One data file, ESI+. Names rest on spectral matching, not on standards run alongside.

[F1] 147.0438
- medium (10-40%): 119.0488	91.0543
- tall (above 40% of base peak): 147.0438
Composition C9H7O2+; not identified further. Confidence 1.00. Retention 172 s.
Annotated peaks: 147.0438 precursor; 119.0488 C8H7O+ (loss of CO); 91.0543 C7H7+ (loss of C2O2)

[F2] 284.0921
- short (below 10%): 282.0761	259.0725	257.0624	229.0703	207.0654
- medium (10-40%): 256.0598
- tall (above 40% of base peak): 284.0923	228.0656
Composition C16H14NO4+; not identified further. Confidence 0.98. Retention 177 s.
Annotated peaks: 284.0923 precursor; 256.0598 C14H10NO4+ (loss of C2H4); 228.0656 C13H10NO3+ (loss of C3H4O); 207.0654 C11H11O4+ (loss of C5H3N)

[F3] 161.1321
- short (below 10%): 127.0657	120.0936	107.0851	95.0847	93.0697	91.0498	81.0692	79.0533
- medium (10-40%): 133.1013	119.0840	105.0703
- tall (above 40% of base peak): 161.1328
Composition C12H17+; not identified further. Confidence 0.99. Retention 185 s.
Annotated peaks: 161.1328 precursor; 133.1013 C10H13+ (loss of C2H4); 107.0851 C8H11+ (loss of C4H6); 105.0703 C8H9+ (loss of C4H8); 95.0847 C7H11+ (loss of C5H6); 93.0697 C7H9+ (loss of C5H8); 81.0692 C6H9+ (loss of C6H8); 79.0533 C6H7+ (loss of C6H10)

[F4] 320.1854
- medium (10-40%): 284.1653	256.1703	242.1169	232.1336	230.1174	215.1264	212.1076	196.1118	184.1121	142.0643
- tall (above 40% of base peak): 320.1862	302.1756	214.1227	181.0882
Composition C18H26NO4+; not identified further. Class: Indoles and derivatives. Confidence 0.99. Retention 186 s.
Annotated peaks: 320.1862 precursor; 302.1756 C18H24NO3+ (loss of H2O); 284.1653 C18H22NO2+ (loss of 2 H2O); 242.1169 C15H16NO2+ (loss of C3H10O2); 232.1336 C14H18NO2+ (loss of C4H8O2); 230.1174 C14H16NO2+ (loss of C4H10O2); 214.1227 C14H16NO+; 184.1121 C13H14N+; 142.0643 C10H8N+

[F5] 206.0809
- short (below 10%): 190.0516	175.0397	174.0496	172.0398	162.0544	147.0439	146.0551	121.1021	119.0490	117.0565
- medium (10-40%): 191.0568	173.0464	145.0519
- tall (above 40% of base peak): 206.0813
Likely formula C11H11NO3 ([M+H]+, ion C11H12NO3+). Confidence 0.98. Retention 189 s.
Annotated peaks: 206.0813 precursor; 191.0568 C10H9NO3+•; 173.0464 C10H7NO2+•; 172.0398 C10H6NO2+ (loss of CH6O); 162.0544 C9H8NO2+ (loss of C2H4O); 147.0439 C9H7O2+ (loss of C2H5NO); 145.0519 C9H7NO+•; 119.0490 C8H7O+ (loss of C3H5NO2); 117.0565 C8H7N+•
Candidates for C11H11NO3 [M+H]+, with the chance of each: Swietenidin B, COc1c(OC)c2ccccc2[nH]c1=O: 7%; 7,8-dimethoxy-2H-isoquinolin-1-one, COc1ccc2cc[nH]c(=O)c2c1OC: 3%; other: 90%

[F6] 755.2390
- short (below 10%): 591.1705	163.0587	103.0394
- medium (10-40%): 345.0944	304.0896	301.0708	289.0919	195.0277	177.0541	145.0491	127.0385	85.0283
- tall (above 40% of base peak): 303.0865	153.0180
Level 2: C34H42O19 | [M+H]+ | COc1cc(C2CC(=O)c3c(O)cc(OC4OC(COC(=O)CC(C)(O)CC(=O)O)C(O)C(O)C4OC4OC(C)C(O)C(O)C4O)cc3O2)ccc1O A positional isomer or stereoisomer could give the same spectrum. (Phenylpropanoids and polyketides > Flavonoids). Retention 196 s.
Annotated peaks: 591.1705 C28H31O14+; 345.0944 C18H17O7+; 303.0865 C16H15O6+; 289.0919 C12H17O8+; 195.0277 C9H7O5+; 177.0541 C10H9O3+; 163.0587 C6H11O5+; 153.0180 C7H5O4+; 145.0491 C6H9O4+; 127.0385 C6H7O3+; 103.0394 C4H7O3+; 85.0283 C4H5O2+

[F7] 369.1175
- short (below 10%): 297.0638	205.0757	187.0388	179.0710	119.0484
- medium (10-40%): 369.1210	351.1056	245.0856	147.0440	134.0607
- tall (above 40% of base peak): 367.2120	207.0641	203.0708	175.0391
Composition C17H21O9+; not identified further. Confidence 0.97. Retention 199 s.
Annotated peaks: 369.1210 precursor; 351.1056 C17H19O8+ (loss of H2O); 207.0641 C11H11O4+; 203.0708 C12H11O3+; 187.0388 C11H7O3+; 175.0391 C10H7O3+; 147.0440 C9H7O2+; 119.0484 C8H7O+

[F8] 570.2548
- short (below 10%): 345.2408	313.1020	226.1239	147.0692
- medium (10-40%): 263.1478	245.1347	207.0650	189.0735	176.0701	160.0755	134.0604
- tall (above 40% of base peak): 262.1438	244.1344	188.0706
Likely formula C27H39NO12 ([M+H]+, ion C27H40NO12+). Confidence 0.92. Retention 200 s.
Annotated peaks: 345.2408 C22H33O3+; 313.1020 C25H13+; 262.1438 C15H20NO3+; 207.0650 C11H11O4+; 188.0706 C11H10NO2+; 176.0701 C10H10NO2+; 160.0755 C10H10NO+; 134.0604 C8H8NO+

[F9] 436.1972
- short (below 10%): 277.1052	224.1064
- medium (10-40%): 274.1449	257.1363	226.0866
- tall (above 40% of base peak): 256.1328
Likely formula C22H29NO8 ([M+H]+, ion C22H30NO8+). Class: Quinolines and derivatives. Confidence 0.98. Retention 202 s.
Annotated peaks: 277.1052 C15H17O5+; 256.1328 C16H18NO2+; 226.0866 C14H12NO2+; 224.1064 C15H14NO+

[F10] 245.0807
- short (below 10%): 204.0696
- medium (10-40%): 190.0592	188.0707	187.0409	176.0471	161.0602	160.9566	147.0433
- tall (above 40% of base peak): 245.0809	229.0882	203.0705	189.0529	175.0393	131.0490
Composition C14H13O4+; not identified further. Class: Coumarins and derivatives. Confidence 0.99. Retention 207 s.
Annotated peaks: 245.0809 precursor; 203.0705 C12H11O3+ (loss of C2H2O); 176.0471 C10H8O3+•; 175.0393 C10H7O3+ (loss of C4H6O); 161.0602 C10H9O2+ (loss of C4H4O2); 147.0433 C9H7O2+ (loss of C5H6O2); 131.0490 C9H7O+
Candidates, with the chance of each: Khellactone, CC1(C)Oc2ccc3ccc(=O)oc3c2C(O)C1O as [M+H-H2O]+: 26%; 7-methoxy-8-[(E)-3-oxobut-1-enyl]chromen-2-one, COc1ccc2ccc(=O)oc2c1C=CC(C)=O as [M+H]+: 17%; (2-oxo-8-prop-2-enylchromen-7-yl) acetate, C=CCc1c(OC(C)=O)ccc2ccc(=O)oc12 as [M+H]+: 8%; other: 49%

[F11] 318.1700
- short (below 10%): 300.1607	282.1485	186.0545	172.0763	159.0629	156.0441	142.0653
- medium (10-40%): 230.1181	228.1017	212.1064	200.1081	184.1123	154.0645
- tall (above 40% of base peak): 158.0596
Composition C18H24NO4+; not identified further. Confidence 1.00. Retention 208 s.
Annotated peaks: 282.1485 C18H20NO2+ (loss of 2 H2O); 230.1181 C14H16NO2+ (loss of C4H8O2); 228.1017 C14H14NO2+ (loss of C4H10O2); 212.1064 C14H14NO+; 186.0545 C11H8NO2+; 184.1123 C13H14N+; 172.0763 C11H10NO+; 158.0596 C10H8NO+; 156.0441 C10H6NO+; 154.0645 C11H8N+; 142.0653 C10H8N+

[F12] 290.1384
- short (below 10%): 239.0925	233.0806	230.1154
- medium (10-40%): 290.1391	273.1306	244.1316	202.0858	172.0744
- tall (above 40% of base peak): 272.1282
Likely formula C16H19NO4 ([M+H]+, ion C16H20NO4+). Class: Quinolines and derivatives. Confidence 0.97. Retention 212 s.
Annotated peaks: 290.1391 precursor; 272.1282 C16H18NO3+ (loss of H2O); 244.1316 C15H18NO2+ (loss of CH2O2); 233.0806 C13H13O4+ (loss of C3H7N); 202.0858 C12H12NO2+ (loss of C4H8O2); 172.0744 C11H10NO+
Candidates for C16H19NO4 [M+H]+, with the chance of each: COc1c(CC(=O)C(C)(C)O)c(=O)n(C)c2ccccc12 (in silico): 16%; other: 84%

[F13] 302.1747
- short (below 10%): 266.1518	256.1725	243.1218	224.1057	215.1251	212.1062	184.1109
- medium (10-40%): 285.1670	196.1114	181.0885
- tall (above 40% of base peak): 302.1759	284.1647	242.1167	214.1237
Likely formula C18H23NO3 ([M+H]+, ion C18H24NO3+). Class: Indoles and derivatives. Confidence 0.92. Retention 220 s.
Annotated peaks: 302.1759 precursor; 284.1647 C18H22NO2+ (loss of H2O); 242.1167 C15H16NO2+ (loss of C3H8O); 224.1057 C15H14NO+ (loss of C3H10O2); 212.1062 C14H14NO+ (loss of C4H10O2); 196.1114 C14H14N+; 184.1109 C13H14N+; 181.0885 C13H11N+•

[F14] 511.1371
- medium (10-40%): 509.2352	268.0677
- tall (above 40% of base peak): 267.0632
Composition C28H24NaO8+; not identified further. Another ion of the same compound would help confirm this. Confidence 0.91. Retention 231 s.
Annotated peaks: 267.0632 C14H12NaO4+

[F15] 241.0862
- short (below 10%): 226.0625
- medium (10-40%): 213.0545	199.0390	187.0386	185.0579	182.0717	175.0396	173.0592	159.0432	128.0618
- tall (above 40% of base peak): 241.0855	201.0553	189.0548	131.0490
Composition C15H13O3+; not identified further. Class: Coumarins and derivatives. Confidence 0.99. Retention 232 s.
Annotated peaks: 241.0855 precursor; 213.0545 C13H9O3+ (loss of C2H4); 199.0390 C12H7O3+ (loss of C3H6); 189.0548 C11H9O3+ (loss of C4H4); 187.0386 C11H7O3+ (loss of C4H6); 182.0717 C13H10O+•; 173.0592 C11H9O2+ (loss of C4H4O); 159.0432 C10H7O2+ (loss of C5H6O); 131.0490 C9H7O+; 128.0618 C10H8+•

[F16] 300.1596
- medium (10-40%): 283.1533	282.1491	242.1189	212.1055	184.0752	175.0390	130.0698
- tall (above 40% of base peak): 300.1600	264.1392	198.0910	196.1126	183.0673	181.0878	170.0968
Composition C18H22NO3+; not identified further. Confidence 0.96. Retention 234 s.
Annotated peaks: 300.1600 precursor; 282.1491 C18H20NO2+ (loss of H2O); 212.1055 C14H14NO+ (loss of C4H8O2); 198.0910 C13H12NO+; 196.1126 C14H14N+; 184.0752 C12H10NO+; 183.0673 C12H9NO+•; 181.0878 C13H11N+•; 175.0390 C10H7O3+; 170.0968 C12H12N+

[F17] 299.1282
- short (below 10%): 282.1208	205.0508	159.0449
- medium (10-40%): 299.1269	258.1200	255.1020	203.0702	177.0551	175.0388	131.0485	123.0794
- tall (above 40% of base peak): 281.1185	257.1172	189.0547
Composition C18H19O4+; not identified further. Confidence 0.99. Retention 238 s.
Annotated peaks: 299.1269 precursor; 257.1172 C16H17O3+ (loss of C2H2O); 255.1020 C16H15O3+ (loss of C2H4O); 203.0702 C12H11O3+ (loss of C6H8O); 189.0547 C11H9O3+; 177.0551 C10H9O3+; 175.0388 C10H7O3+; 131.0485 C9H7O+; 123.0794 C8H11O+

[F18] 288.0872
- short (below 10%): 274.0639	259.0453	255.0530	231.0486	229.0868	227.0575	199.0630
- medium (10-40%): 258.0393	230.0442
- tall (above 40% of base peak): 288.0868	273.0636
Likely formula C15H13NO5 ([M+H]+, ion C15H14NO5+). Class: Quinolines and derivatives. Confidence 0.99. Retention 238 s.
Annotated peaks: 288.0868 precursor; 273.0636 C14H11NO5+•; 258.0393 C13H8NO5+ (loss of C2H6); 255.0530 C14H9NO4+•; 230.0442 C12H8NO4+ (loss of C3H6O); 227.0575 C13H9NO3+•
Candidates for C15H13NO5 [M+H]+, with the chance of each: Citrusinine II, COc1c(O)cc(O)c2c(=O)c3cccc(O)c3n(C)c12: 24%; COc1c(O)cc(OC)c2c(=O)c3cccc(O)c3[nH]c12 (in silico): 5%; other: 71%

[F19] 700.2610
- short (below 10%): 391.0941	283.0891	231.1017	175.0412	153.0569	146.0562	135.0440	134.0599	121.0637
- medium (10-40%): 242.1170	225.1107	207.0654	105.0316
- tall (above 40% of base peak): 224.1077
C35H33F3N9O4+ fits the precursor and fragments; [M+H]+ of C35H32F3N9O4. Structure not assigned. Retention 240 s.
Annotated peaks: 175.0412 C8H4FN4+; 146.0562 C4H8N3O3+; 134.0599 C8H8NO+; 105.0316 C5H3N3+•

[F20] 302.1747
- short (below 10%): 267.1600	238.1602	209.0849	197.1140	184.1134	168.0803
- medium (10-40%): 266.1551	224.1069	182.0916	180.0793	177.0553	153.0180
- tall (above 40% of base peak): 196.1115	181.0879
Likely formula C18H23NO3 ([M+H]+, ion C18H24NO3+). Confidence 0.93. Retention 241 s.
Annotated peaks: 224.1069 C15H14NO+ (loss of C3H10O2); 196.1115 C14H14N+; 181.0879 C13H11N+•; 168.0803 C12H10N+

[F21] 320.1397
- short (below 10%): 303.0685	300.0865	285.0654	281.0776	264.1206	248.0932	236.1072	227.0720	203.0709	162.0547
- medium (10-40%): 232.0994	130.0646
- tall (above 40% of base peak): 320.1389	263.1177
Likely formula C19H17N3O2 ([M+H]+, ion C19H18N3O2+). Confidence 0.91. Retention 246 s.
Annotated peaks: 320.1389 precursor; 263.1177 C17H15N2O+ (loss of C2H3NO); 236.1072 C16H14NO+ (loss of C3H4N2O); 232.0994 C16H12N2+•; 227.0720 C17H9N+•; 162.0547 C9H8NO2+; 130.0646 C9H8N+

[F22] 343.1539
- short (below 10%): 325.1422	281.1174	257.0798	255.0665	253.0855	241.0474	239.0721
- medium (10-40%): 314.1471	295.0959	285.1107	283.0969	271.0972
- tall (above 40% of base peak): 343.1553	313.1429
Likely formula C20H22O5 ([M+H]+, ion C20H23O5+). Confidence 0.97. Retention 252 s.
Annotated peaks: 343.1553 precursor; 325.1422 C20H21O4+ (loss of H2O); 313.1429 C19H21O4+ (loss of CH2O); 295.0959 C18H15O4+ (loss of C2H8O); 285.1107 C17H17O4+ (loss of C3H6O); 283.0969 C17H15O4+ (loss of C3H8O); 281.1174 C18H17O3+ (loss of C2H6O2); 271.0972 C16H15O4+ (loss of C4H8O); 257.0798 C15H13O4+ (loss of C5H10O); 253.0855 C16H13O3+ (loss of C4H10O2)

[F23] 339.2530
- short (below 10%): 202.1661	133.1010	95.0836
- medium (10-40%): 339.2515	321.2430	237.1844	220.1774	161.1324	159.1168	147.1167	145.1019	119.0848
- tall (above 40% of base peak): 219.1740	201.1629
Likely formula C20H34O4 ([M+H]+, ion C20H35O4+). Confidence 0.93. Retention 254 s.
Annotated peaks: 339.2515 precursor; 321.2430 C20H33O3+ (loss of H2O); 237.1844 C15H25O2+; 219.1740 C15H23O+; 161.1324 C12H17+; 159.1168 C12H15+; 147.1167 C11H15+; 133.1010 C10H13+; 119.0848 C9H11+

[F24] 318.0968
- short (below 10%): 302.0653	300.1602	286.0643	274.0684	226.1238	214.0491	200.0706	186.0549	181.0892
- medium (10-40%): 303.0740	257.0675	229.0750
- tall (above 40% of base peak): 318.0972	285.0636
Likely formula C16H15NO6 ([M+H]+, ion C16H16NO6+). Confidence 0.97. Retention 261 s.
Annotated peaks: 318.0972 precursor; 303.0740 C15H13NO6+•; 302.0653 C15H12NO6+ (loss of CH4); 285.0636 C15H11NO5+•; 257.0675 C14H11NO4+•; 214.0491 C12H8NO3+; 200.0706 C12H10NO2+; 186.0549 C11H8NO2+; 181.0892 C13H11N+•

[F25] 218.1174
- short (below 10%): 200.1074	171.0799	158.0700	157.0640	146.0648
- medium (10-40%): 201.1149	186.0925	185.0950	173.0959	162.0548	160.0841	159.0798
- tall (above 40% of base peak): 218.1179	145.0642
Likely formula C13H15NO2 ([M+H]+, ion C13H16NO2+). Confidence 0.92. Retention 270 s.
Annotated peaks: 218.1179 precursor; 201.1149 C13H15NO+•; 200.1074 C13H14NO+ (loss of H2O); 173.0959 C12H13O+ (loss of CH3NO); 171.0799 C12H11O+ (loss of CH5NO); 162.0548 C9H8NO2+ (loss of C4H8); 159.0798 C11H11O+ (loss of C2H5NO); 157.0640 C11H9O+ (loss of C2H7NO); 145.0642 C10H9O+ (loss of C3H7NO)

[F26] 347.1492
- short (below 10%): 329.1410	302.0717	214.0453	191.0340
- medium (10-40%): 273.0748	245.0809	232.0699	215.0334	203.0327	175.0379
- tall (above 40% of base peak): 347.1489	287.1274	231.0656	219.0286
Likely formula C19H22O6 ([M+H]+, ion C19H23O6+). Class: Coumarins and derivatives. Confidence 0.97. Retention 270 s.
Annotated peaks: 347.1489 precursor; 287.1274 C17H19O4+ (loss of C2H4O2); 273.0748 C15H13O5+ (loss of C4H10O); 245.0809 C14H13O4+; 231.0656 C13H11O4+; 219.0286 C11H7O5+; 215.0334 C12H7O4+; 203.0327 C11H7O4+; 191.0340 C10H7O4+; 175.0379 C10H7O3+

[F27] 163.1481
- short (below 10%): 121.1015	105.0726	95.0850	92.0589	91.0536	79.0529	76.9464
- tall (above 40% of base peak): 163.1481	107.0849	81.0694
Composition C12H19+; not identified further. Confidence 1.00. Retention 272 s.
Annotated peaks: 163.1481 precursor; 121.1015 C9H13+ (loss of C3H6); 107.0849 C8H11+ (loss of C4H8); 95.0850 C7H11+ (loss of C5H8); 91.0536 C7H7+ (loss of C5H12); 81.0694 C6H9+ (loss of C6H10)

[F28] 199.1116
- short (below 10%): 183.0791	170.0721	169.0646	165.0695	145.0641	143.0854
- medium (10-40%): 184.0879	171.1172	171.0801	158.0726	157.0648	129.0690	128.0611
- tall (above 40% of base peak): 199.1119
Composition C14H15O+; not identified further. Confidence 1.00. Retention 274 s.
Annotated peaks: 199.1119 precursor; 184.0879 C13H12O+•; 183.0791 C13H11O+ (loss of CH4); 171.1172 C13H15+ (loss of CO); 171.0801 C12H11O+ (loss of C2H4); 170.0721 C12H10O+•; 169.0646 C12H9O+ (loss of C2H6); 165.0695 C13H9+ (loss of CH6O); 158.0726 C11H10O+•; 157.0648 C11H9O+ (loss of C3H6); 145.0641 C10H9O+ (loss of C4H6); 143.0854 C11H11+ (loss of C3H4O); 129.0690 C10H9+ (loss of C4H6O); 128.0611 C10H8+•

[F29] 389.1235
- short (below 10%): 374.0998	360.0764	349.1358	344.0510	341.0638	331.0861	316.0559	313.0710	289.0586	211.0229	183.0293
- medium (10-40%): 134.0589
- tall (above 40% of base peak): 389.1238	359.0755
Likely formula C20H20O8 ([M+H]+, ion C20H21O8+). Class: Flavonoids. Confidence 0.95. Retention 275 s.
Annotated peaks: 389.1238 precursor; 374.0998 C19H18O8+•; 359.0755 C18H15O8+ (loss of C2H6); 341.0638 C18H13O7+ (loss of C2H8O); 313.0710 C17H13O6+ (loss of C3H8O2); 211.0229 C9H7O6+; 183.0293 C8H7O5+

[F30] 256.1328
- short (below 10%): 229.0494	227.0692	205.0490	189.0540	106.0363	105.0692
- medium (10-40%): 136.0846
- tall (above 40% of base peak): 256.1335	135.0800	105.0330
Composition C16H18NO2+; not identified further. Class: Benzene and substituted derivatives. Confidence 1.00. Retention 277 s.
Annotated peaks: 256.1335 precursor; 135.0800 C9H11O+; 105.0692 C8H9+; 105.0330 C7H5O+

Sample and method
Organism or sample type: Citrus sinensis
Instrument: maXis 4G
Preparation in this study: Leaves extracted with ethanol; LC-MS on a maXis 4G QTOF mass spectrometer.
Extract: ethanol
Method: maXis 4G LC-MS
Material: leaf
Dataset: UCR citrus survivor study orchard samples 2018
